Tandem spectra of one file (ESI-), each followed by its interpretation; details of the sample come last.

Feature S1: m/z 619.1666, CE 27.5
575.1769 100 C28H31O13- (loss of CO2)
371.1134 71 C20H19O7-
203.0714 50 C12H11O3-
59.0138 44 C2H3O2-
73.0294 30 C3H5O2-
188.0478 28 C11H8O3-•
289.0717 27 C15H13O6-
71.0138 24 C3H3O2-
101.0245 24 C4H5O3-
85.0295 15 C4H5O2-
353.1023 12
576.1785 12
61.9883 10
187.0399 10 C11H7O3-
83.0138 10 C4H3O2-
136.0169 10
108.0216 7
113.0241 7 C5H5O3-
109.0292 7 C6H5O2-
137.0241 6 C7H5O3-
89.0244 6 C3H5O3-
372.1162 6
Result: Ion C29H31O15-, likely [M-H]- of C29H32O15; structure open. Confidence 0.96.

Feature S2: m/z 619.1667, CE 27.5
575.1770 100 C28H31O13- (loss of CO2)
59.0138 59 C2H3O2-
203.0714 55 C12H11O3-
73.0294 45 C3H5O2-
101.0245 33 C4H5O3-
71.0138 31 C3H3O2-
188.0479 31 C11H8O3-•
289.0719 17 C15H13O6-
576.1791 14
83.0139 14 C4H3O2-
187.0392 11
457.1896 10 C25H29O8-
85.0292 8 C4H5O2-
113.0243 7 C5H5O3-
89.0242 6 C3H5O3-
353.1020 6
145.0291 6 C9H5O2-
161.0453 6 C6H9O5-
151.0396 5 C8H7O3-
371.1127 5
61.9881 5
125.0243 5 C6H5O3-
Result: Ion C29H31O15-, likely [M-H]- of C29H32O15; structure open. Confidence 0.97.

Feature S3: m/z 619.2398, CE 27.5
443.1920 100 C21H31O10-
619.2394 96 precursor
175.0401 62 C10H7O3-
160.0167 58
134.0375 55 C8H6O2-•
193.0506 34 C10H9O4-
59.0138 32 C2H3O2-
71.0138 25 C3H3O2-
161.0246 19 C9H5O3-
101.0244 18 C4H5O3-
89.0245 17 C3H5O3-
132.0218 15
85.0295 15 C4H5O2-
575.2491 12
113.0246 11 C5H5O3-
444.1947 8
133.0298 7 C8H5O2-
119.0351 7 C4H7O4-
73.0296 5 C3H5O2-
117.0347 5 C8H5O-
149.0610 5 C9H9O2-
83.0140 4 C4H3O2-
Result: Ion formula C31H39O13-; adduct and structure open. Confidence 0.97.

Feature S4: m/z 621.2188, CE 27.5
417.1552 100 C22H25O8-
181.0506 64 C9H9O4-
166.0271 52 C8H6O4-•
151.0037 16
387.1089 14 C20H19O8-
137.0246 9 C7H5O3-
418.1585 8
402.1321 7
59.0138 6 C2H3O2-
85.0297 4 C4H5O2-
Result: Ion C30H37O14-, likely [M-H]- of C30H38O14; structure open. Class: Lignan glycosides. Confidence 0.99.
Structure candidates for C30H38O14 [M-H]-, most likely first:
  0.26 COc1cc(C2OCC3C(c4cc(OC)c(OC5OC(COC(C)=O)C(O)C(O)C5O)c(OC)c4)OCC23)cc(OC)c1O
  0.74 none of these

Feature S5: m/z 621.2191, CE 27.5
59.0138 100 C2H3O2-
339.1234 79
309.0768 31 C18H13O5-
324.0999 22
323.0920 7
340.1269 7
281.0818 7 C17H13O4-
96.9601 5
Result: Ion formula C30H37O14-; adduct and structure open. Confidence 0.93.

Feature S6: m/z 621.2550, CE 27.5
621.2543 100 precursor
192.0791 42 C11H12O3-•
441.1920 19 C25H29O7-
71.0138 15 C3H3O2-
603.2462 11 C31H39O12- (loss of H2O)
59.0138 11 C2H3O2-
149.0244 9 C8H5O3-
85.0295 8 C4H5O2-
101.0243 8 C4H5O3-
61.9883 8
87.0089 6 C3H3O3-
113.0244 6 C5H5O3-
137.0245 6 C7H5O3-
73.0294 5 C3H5O2-
191.0712 5 C11H11O3-
123.0089 5
209.1183 5 C12H17O3-
167.0713 4 C9H11O3-
161.0463 4 C6H9O5-
116.9284 3
99.0089 3 C4H3O3-
193.0842 3
Result: Best ion formula, uncertain: C31H41O13-. Confidence 0.83.

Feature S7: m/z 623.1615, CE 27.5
88.9880 100 C2HO4-
59.0138 20 C2H3O2-
60.9931 15 CHO3-
401.1211 8
Result: Ion formula C28H31O16-; adduct and structure open. Confidence 0.96.

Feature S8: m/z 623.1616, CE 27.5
315.0508 100 C16H11O7-
623.1612 85 precursor
300.0271 72
271.0246 53
299.0197 42
314.0431 24 C16H10O7-•
255.0298 18
243.0297 17 C13H7O5-
316.0543 6
272.0309 6
227.0346 5 C13H7O4-
301.0308 5
151.0037 4
285.0407 4 C15H9O6-
Result: [M-H]-, C28H32O16, COc1cc(-c2oc3cc(O)cc(O)c3c(=O)c2OC2OC(COC3OC(C)C(O)C(O)C3O)C(O)C(O)C2O)ccc1O, isorhamnetin-3-O-rutinoside [level 2] Could also be COc1cc(-c2oc3cc(O)cc(O)c3c(=O)c2OCC2OC(OC3OC(C)C(O)C(O)C3O)C(O)C(O)C2O)ccc1O. Belongs to Phenylpropanoids and polyketides / Flavonoids.

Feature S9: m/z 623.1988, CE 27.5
339.1236 100 C20H19O5-
59.0138 98 C2H3O2-
71.0138 49 C3H3O2-
101.0244 41 C4H5O3-
96.9601 41
73.0295 38 C3H5O2-
191.0562 30 C7H11O6-
323.0573 27 C18H11O6-
443.0982 25 C22H19O10-
89.0246 20 C3H5O3-
85.0295 19 C4H5O2-
113.0246 19 C5H5O3-
324.0990 17
83.0138 16 C4H3O2-
308.0332 15
109.0295 14 C6H5O2-
151.0401 12 C8H7O3-
175.0252 11 C6H7O6-
165.0558 10 C9H9O3-
136.0165 10 C7H4O3-•
161.0455 10 C6H9O5-
519.2703 9
Result: Ion formula C29H35O15-; adduct and structure open. Confidence 0.98.

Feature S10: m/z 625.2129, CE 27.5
163.0400 100 C9H7O3-
119.0502 93 C8H7O-
325.0928 11 C15H17O8-
137.0245 11 C7H5O3-
323.1345 4 C13H23O9-
Result: Ion formula C29H37O15-; adduct and structure open. Confidence 0.93.

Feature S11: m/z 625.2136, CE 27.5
163.0400 100 C9H7O3-
119.0502 86 C8H7O-
137.0244 35 C7H5O3-
93.0345 16 C6H5O-
325.0931 15 C15H17O8-
299.0762 5
Result: Ion formula C29H37O15-; adduct and structure open. Confidence 0.93.

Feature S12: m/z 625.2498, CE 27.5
625.2495 100 precursor
59.0138 33 C2H3O2-
162.0323 26 C9H6O3-•
187.1128 25 C13H15O-
607.2407 22 C30H39O13- (loss of H2O)
161.0972 21 C11H13O-
161.0246 21 C9H5O3-
145.0296 18 C9H5O2-
71.0138 15 C3H3O2-
249.1133 15 C14H17O4-
189.0920 15 C12H13O2-
125.0244 14 C6H5O3-
195.0662 13 C10H11O4-
89.0245 12 C3H5O3-
205.1233 11 C13H17O2-
357.1190 11 C16H21O9-
87.0087 11 C3H3O3-
267.1235 9 C14H19O5-
180.0426 9 C9H8O4-•
101.0244 9 C4H5O3-
61.9883 8
177.0556 8 C10H9O3-
Result: Ion formula C30H41O14-; adduct and structure open. Confidence 0.97.

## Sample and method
Study organism: Zanthoxylum armatum
Mass spectrometer: Q Exactive
Project: Reference metabolome of Zanthoxylum armatum, several tissues, redundant spectra removed
